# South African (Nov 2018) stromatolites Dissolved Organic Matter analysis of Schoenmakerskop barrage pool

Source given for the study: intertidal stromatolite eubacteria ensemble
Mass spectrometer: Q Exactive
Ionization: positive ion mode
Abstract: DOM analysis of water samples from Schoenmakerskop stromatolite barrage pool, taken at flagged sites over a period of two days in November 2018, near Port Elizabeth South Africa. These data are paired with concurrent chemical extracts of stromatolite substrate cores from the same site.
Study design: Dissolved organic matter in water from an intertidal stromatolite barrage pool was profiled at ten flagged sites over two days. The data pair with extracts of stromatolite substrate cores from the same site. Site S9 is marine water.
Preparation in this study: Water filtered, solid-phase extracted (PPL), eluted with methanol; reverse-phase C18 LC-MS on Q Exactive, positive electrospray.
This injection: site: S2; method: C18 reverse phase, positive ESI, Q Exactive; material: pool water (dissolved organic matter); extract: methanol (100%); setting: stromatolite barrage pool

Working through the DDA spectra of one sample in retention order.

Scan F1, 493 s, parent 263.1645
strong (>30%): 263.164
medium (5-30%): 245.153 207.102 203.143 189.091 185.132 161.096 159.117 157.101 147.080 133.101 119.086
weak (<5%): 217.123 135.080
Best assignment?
The ion is C16H23O3+. Confidence 1.00.
Annotated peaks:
m/z 263.164 C16H23O3+ precursor
m/z 245.153 C16H21O2+ (H2O lost)
m/z 217.123 C14H17O2+ (C2H6O lost)
m/z 207.102 C12H15O3+ (C4H8 lost)
m/z 203.143 C14H19O+ (C2H4O2 lost)
m/z 189.091 C12H13O2+ (C4H10O lost)
m/z 185.132 C14H17+ (C2H6O3 lost)
m/z 161.096 C11H13O+
m/z 159.117 C12H15+
m/z 157.101 C12H13+
m/z 147.080 C10H11O+
m/z 135.080 C9H11O+
m/z 133.101 C10H13+
m/z 119.086 C9H11+

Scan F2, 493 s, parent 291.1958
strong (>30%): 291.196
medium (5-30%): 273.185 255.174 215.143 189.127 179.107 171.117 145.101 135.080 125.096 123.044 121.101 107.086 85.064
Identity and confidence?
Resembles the [M+H]+ spectrum of nandrolone (CC12CCC3C4=C(CCC3C1CCC2O)CC(=O)CC4, m/z 275.2006); the precursor differs by +O. Likely C18H26O3, observed as [M+H]+. The link is tentative.
Annotated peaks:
m/z 291.196 C18H27O3+ precursor
m/z 273.185 C18H25O2+ (H2O lost)
m/z 255.174 C18H23O+ (2 H2O lost)
m/z 215.143 C15H19O+ (C3H8O2 lost)
m/z 179.107 C11H15O2+
m/z 171.117 C13H15+
m/z 145.101 C11H13+
m/z 135.080 C9H11O+
m/z 125.096 C8H13O+
m/z 123.044 C7H7O2+
m/z 107.086 C8H11+

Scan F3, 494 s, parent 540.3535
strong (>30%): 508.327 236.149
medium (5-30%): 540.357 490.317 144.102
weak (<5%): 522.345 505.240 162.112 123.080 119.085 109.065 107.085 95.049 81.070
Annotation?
Likely formula C29H49NO8 ([M+H]+, ion C29H50NO8+). Confidence 0.81.
Annotated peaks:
m/z 540.357 C29H50NO8+ precursor
m/z 508.327 C28H46NO7+ (CH4O lost)
m/z 490.317 C28H44NO6+ (CH6O2 lost)
m/z 236.149 C10H22NO5+
m/z 144.102 C7H14NO2+

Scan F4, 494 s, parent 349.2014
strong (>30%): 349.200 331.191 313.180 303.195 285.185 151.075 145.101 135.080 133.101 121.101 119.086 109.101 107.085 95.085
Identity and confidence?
Likely formula C20H28O5 ([M+H]+, ion C20H29O5+). Confidence 0.88.
Annotated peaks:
m/z 349.200 C20H29O5+ precursor
m/z 331.191 C20H27O4+ (H2O lost)
m/z 313.180 C20H25O3+ (2 H2O lost)
m/z 303.195 C19H27O3+ (CH2O2 lost)
m/z 285.185 C19H25O2+ (CH2O2 + H2O lost)
m/z 151.075 C9H11O2+
m/z 145.101 C11H13+
m/z 135.080 C9H11O+
m/z 133.101 C10H13+
m/z 119.086 C9H11+
m/z 109.101 C8H13+
m/z 107.085 C8H11+
m/z 95.085 C7H11+

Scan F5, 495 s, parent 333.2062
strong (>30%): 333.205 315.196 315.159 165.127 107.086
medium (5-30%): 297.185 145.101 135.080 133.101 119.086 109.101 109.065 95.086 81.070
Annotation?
The ion is C20H29O4+. Confidence 1.00.
Annotated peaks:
m/z 333.205 C20H29O4+ precursor
m/z 315.196 C20H27O3+ (H2O lost)
m/z 297.185 C20H25O2+ (2 H2O lost)
m/z 165.127 C11H17O+
m/z 145.101 C11H13+
m/z 135.080 C9H11O+
m/z 133.101 C10H13+
m/z 119.086 C9H11+
m/z 109.101 C8H13+
m/z 109.065 C7H9O+
m/z 107.086 C8H11+
m/z 95.086 C7H11+
m/z 81.070 C6H9+

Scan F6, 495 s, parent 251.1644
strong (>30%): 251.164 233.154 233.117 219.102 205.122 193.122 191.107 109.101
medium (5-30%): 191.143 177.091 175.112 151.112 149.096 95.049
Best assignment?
The ion is C15H23O3+. Confidence 1.00.
Annotated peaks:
m/z 251.164 C15H23O3+ precursor
m/z 233.154 C15H21O2+ (H2O lost)
m/z 205.122 C13H17O2+ (C2H6O lost)
m/z 193.122 C12H17O2+ (C3H6O lost)
m/z 191.143 C13H19O+ (C2H4O2 lost)
m/z 191.107 C12H15O2+ (C3H8O lost)
m/z 177.091 C11H13O2+ (C4H10O lost)
m/z 175.112 C12H15O+ (C3H8O2 lost)
m/z 151.112 C10H15O+
m/z 149.096 C10H13O+
m/z 109.101 C8H13+
m/z 95.049 C6H7O+

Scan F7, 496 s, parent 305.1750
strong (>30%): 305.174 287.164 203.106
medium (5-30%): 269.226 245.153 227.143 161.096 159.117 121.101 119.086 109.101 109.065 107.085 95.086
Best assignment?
The ion is C18H25O4+. Confidence 1.00.
Annotated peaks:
m/z 305.174 C18H25O4+ precursor
m/z 287.164 C18H23O3+ (H2O lost)
m/z 245.153 C16H21O2+ (C2H4O2 lost)
m/z 227.143 C16H19O+ (C2H6O3 lost)
m/z 203.106 C13H15O2+
m/z 161.096 C11H13O+
m/z 159.117 C12H15+
m/z 119.086 C9H11+
m/z 109.101 C8H13+
m/z 109.065 C7H9O+
m/z 107.085 C8H11+
m/z 95.086 C7H11+

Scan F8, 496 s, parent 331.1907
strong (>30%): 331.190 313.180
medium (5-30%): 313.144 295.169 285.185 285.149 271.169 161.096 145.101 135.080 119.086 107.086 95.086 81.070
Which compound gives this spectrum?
The ion is C20H27O4+. Confidence 1.00. May be an in-source fragment of F4.
Annotated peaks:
m/z 331.190 C20H27O4+ precursor
m/z 313.180 C20H25O3+ (H2O lost)
m/z 295.169 C20H23O2+ (2 H2O lost)
m/z 285.185 C19H25O2+ (CH2O2 lost)
m/z 285.149 C18H21O3+ (C2H6O lost)
m/z 271.169 C18H23O2+ (C2H4O2 lost)
m/z 161.096 C11H13O+
m/z 145.101 C11H13+
m/z 135.080 C9H11O+
m/z 119.086 C9H11+
m/z 107.086 C8H11+
m/z 95.086 C7H11+
m/z 81.070 C6H9+

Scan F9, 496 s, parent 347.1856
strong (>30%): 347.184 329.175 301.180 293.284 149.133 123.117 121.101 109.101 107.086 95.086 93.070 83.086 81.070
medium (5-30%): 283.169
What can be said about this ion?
The ion is C20H27O5+. Confidence 1.00.
Annotated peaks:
m/z 347.184 C20H27O5+ precursor
m/z 329.175 C20H25O4+ (H2O lost)
m/z 301.180 C19H25O3+ (CH2O2 lost)
m/z 283.169 C19H23O2+ (CH2O2 + H2O lost)
m/z 149.133 C11H17+
m/z 123.117 C9H15+
m/z 109.101 C8H13+
m/z 107.086 C8H11+
m/z 95.086 C7H11+
m/z 93.070 C7H9+
m/z 83.086 C6H11+
m/z 81.070 C6H9+

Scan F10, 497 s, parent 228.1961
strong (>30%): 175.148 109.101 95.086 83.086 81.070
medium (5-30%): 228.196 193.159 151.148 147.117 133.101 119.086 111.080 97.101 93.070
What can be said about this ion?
The ion is C13H26NO2+. Likely class: Fatty Acyls. Confidence 1.00.
Annotated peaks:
m/z 228.196 C13H26NO2+ precursor
m/z 193.159 C13H21O+ (H2O + NH3 lost)
m/z 175.148 C13H19+ (2 H2O + NH3 lost)
m/z 151.148 C11H19+ (C2H7NO2 lost)
m/z 147.117 C11H15+ (C2H11NO2 lost)
m/z 133.101 C10H13+ (C3H13NO2 lost)
m/z 119.086 C9H11+
m/z 111.080 C7H11O+
m/z 109.101 C8H13+
m/z 97.101 C7H13+
m/z 95.086 C7H11+
m/z 93.070 C7H9+
m/z 83.086 C6H11+
m/z 81.070 C6H9+

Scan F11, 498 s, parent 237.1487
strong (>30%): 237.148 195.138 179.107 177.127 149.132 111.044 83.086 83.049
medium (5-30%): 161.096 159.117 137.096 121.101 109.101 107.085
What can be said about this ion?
Likely formula C14H20O3 ([M+H]+, ion C14H21O3+). Confidence 0.78.
Annotated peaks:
m/z 237.148 C14H21O3+ precursor
m/z 195.138 C12H19O2+ (C2H2O lost)
m/z 179.107 C11H15O2+ (C3H6O lost)
m/z 177.127 C12H17O+ (C2H4O2 lost)
m/z 161.096 C11H13O+ (C3H8O2 lost)
m/z 159.117 C12H15+ (C2H6O3 lost)
m/z 149.132 C11H17+ (C3H4O3 lost)
m/z 137.096 C9H13O+
m/z 111.044 C6H7O2+
m/z 109.101 C8H13+
m/z 107.085 C8H11+
m/z 83.086 C6H11+
m/z 83.049 C5H7O+

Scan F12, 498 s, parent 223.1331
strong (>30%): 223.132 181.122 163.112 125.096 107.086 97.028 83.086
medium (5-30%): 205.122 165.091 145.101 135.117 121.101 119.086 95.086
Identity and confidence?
The ion is C13H19O3+. Confidence 1.00.
Annotated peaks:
m/z 223.132 C13H19O3+ precursor
m/z 205.122 C13H17O2+ (H2O lost)
m/z 181.122 C11H17O2+ (C2H2O lost)
m/z 165.091 C10H13O2+ (C3H6O lost)
m/z 163.112 C11H15O+ (C2H4O2 lost)
m/z 145.101 C11H13+ (C2H6O3 lost)
m/z 135.117 C10H15+ (C3H4O3 lost)
m/z 125.096 C8H13O+ (C5H6O2 lost)
m/z 119.086 C9H11+
m/z 107.086 C8H11+
m/z 97.028 C5H5O2+
m/z 95.086 C7H11+
m/z 83.086 C6H11+

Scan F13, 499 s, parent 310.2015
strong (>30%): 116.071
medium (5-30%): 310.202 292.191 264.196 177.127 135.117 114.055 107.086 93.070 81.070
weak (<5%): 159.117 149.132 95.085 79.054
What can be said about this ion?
The ion is C17H28NO4+. Confidence 1.00.
Annotated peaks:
m/z 310.202 C17H28NO4+ precursor
m/z 292.191 C17H26NO3+ (H2O lost)
m/z 264.196 C16H26NO2+ (CH2O2 lost)
m/z 177.127 C12H17O+
m/z 159.117 C12H15+
m/z 149.132 C11H17+
m/z 135.117 C10H15+
m/z 116.071 C5H10NO2+
m/z 114.055 C5H8NO2+
m/z 107.086 C8H11+
m/z 93.070 C7H9+
m/z 81.070 C6H9+
m/z 79.054 C6H7+

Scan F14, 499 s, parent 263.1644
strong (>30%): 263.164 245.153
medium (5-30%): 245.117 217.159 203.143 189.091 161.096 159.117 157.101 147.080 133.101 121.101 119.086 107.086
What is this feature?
The ion is C16H23O3+. Confidence 1.00.
Annotated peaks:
m/z 263.164 C16H23O3+ precursor
m/z 245.153 C16H21O2+ (H2O lost)
m/z 217.159 C15H21O+ (CH2O2 lost)
m/z 203.143 C14H19O+ (C2H4O2 lost)
m/z 189.091 C12H13O2+ (C4H10O lost)
m/z 161.096 C11H13O+
m/z 159.117 C12H15+
m/z 157.101 C12H13+
m/z 147.080 C10H11O+
m/z 133.101 C10H13+
m/z 119.086 C9H11+
m/z 107.086 C8H11+

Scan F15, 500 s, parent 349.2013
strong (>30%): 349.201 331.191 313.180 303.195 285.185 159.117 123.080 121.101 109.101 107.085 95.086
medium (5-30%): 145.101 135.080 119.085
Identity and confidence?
Likely formula C20H28O5 ([M+H]+, ion C20H29O5+). Confidence 0.87.
Annotated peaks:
m/z 349.201 C20H29O5+ precursor
m/z 331.191 C20H27O4+ (H2O lost)
m/z 313.180 C20H25O3+ (2 H2O lost)
m/z 303.195 C19H27O3+ (CH2O2 lost)
m/z 285.185 C19H25O2+ (CH2O2 + H2O lost)
m/z 159.117 C12H15+
m/z 145.101 C11H13+
m/z 135.080 C9H11O+
m/z 123.080 C8H11O+
m/z 119.085 C9H11+
m/z 109.101 C8H13+
m/z 107.085 C8H11+
m/z 95.086 C7H11+

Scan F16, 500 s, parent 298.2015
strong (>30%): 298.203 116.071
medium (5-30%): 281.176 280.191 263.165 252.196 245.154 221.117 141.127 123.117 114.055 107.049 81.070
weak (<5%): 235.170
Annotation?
Likely formula C16H27NO4 ([M+H]+, ion C16H28NO4+). Likely class: Carboxylic acids and derivatives. Confidence 0.83.
Annotated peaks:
m/z 298.203 C16H28NO4+ precursor
m/z 280.191 C16H26NO3+ (H2O lost)
m/z 252.196 C15H26NO2+ (CH2O2 lost)
m/z 245.154 C16H21O2+ (2 H2O + NH3 lost)
m/z 235.170 C15H23O2+ (CH5NO2 lost)
m/z 221.117 C13H17O3+ (C3H11NO lost)
m/z 141.127 C9H17O+
m/z 123.117 C9H15+
m/z 116.071 C5H10NO2+
m/z 114.055 C5H8NO2+
m/z 107.049 C7H7O+
m/z 81.070 C6H9+

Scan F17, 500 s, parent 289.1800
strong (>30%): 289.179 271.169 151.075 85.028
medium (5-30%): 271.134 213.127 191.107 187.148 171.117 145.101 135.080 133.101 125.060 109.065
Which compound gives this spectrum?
The ion is C18H25O3+. Confidence 1.00.
Annotated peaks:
m/z 289.179 C18H25O3+ precursor
m/z 271.169 C18H23O2+ (H2O lost)
m/z 213.127 C15H17O+ (C3H8O2 lost)
m/z 191.107 C12H15O2+ (C6H10O lost)
m/z 187.148 C14H19+
m/z 171.117 C13H15+
m/z 151.075 C9H11O2+
m/z 145.101 C11H13+
m/z 135.080 C9H11O+
m/z 133.101 C10H13+
m/z 125.060 C7H9O2+
m/z 109.065 C7H9O+
m/z 85.028 C4H5O2+

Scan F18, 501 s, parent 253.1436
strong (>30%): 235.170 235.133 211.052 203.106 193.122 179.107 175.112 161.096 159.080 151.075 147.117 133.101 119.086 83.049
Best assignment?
The ion is C14H21O4+. Confidence 1.00.
Annotated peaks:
m/z 235.133 C14H19O3+ (H2O lost)
m/z 203.106 C13H15O2+ (CH6O2 lost)
m/z 193.122 C12H17O2+ (C2H4O2 lost)
m/z 179.107 C11H15O2+ (C3H6O2 lost)
m/z 175.112 C12H15O+ (C2H6O3 lost)
m/z 161.096 C11H13O+ (C3H8O3 lost)
m/z 159.080 C11H11O+ (C3H10O3 lost)
m/z 151.075 C9H11O2+
m/z 147.117 C11H15+
m/z 133.101 C10H13+
m/z 119.086 C9H11+
m/z 83.049 C5H7O+

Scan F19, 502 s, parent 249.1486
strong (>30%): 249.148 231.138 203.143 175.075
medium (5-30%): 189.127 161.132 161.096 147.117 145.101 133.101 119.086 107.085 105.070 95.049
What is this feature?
The ion is C15H21O3+. Likely class: Prenol lipids. Confidence 1.00.
Annotated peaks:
m/z 249.148 C15H21O3+ precursor
m/z 231.138 C15H19O2+ (H2O lost)
m/z 203.143 C14H19O+ (CH2O2 lost)
m/z 189.127 C13H17O+ (C2H4O2 lost)
m/z 175.075 C11H11O2+ (C4H10O lost)
m/z 161.132 C12H17+ (C3H4O3 lost)
m/z 161.096 C11H13O+ (C4H8O2 lost)
m/z 147.117 C11H15+
m/z 145.101 C11H13+
m/z 133.101 C10H13+
m/z 119.086 C9H11+
m/z 107.085 C8H11+
m/z 105.070 C8H9+
m/z 95.049 C6H7O+

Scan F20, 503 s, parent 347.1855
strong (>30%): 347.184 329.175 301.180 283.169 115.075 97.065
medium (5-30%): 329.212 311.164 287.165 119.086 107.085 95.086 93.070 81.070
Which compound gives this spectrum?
The ion is C20H27O5+. Confidence 1.00.
Annotated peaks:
m/z 347.184 C20H27O5+ precursor
m/z 329.175 C20H25O4+ (H2O lost)
m/z 311.164 C20H23O3+ (2 H2O lost)
m/z 301.180 C19H25O3+ (CH2O2 lost)
m/z 287.165 C18H23O3+ (C2H4O2 lost)
m/z 283.169 C19H23O2+ (CH2O2 + H2O lost)
m/z 119.086 C9H11+
m/z 115.075 C6H11O2+
m/z 107.085 C8H11+
m/z 97.065 C6H9O+
m/z 95.086 C7H11+
m/z 93.070 C7H9+
m/z 81.070 C6H9+
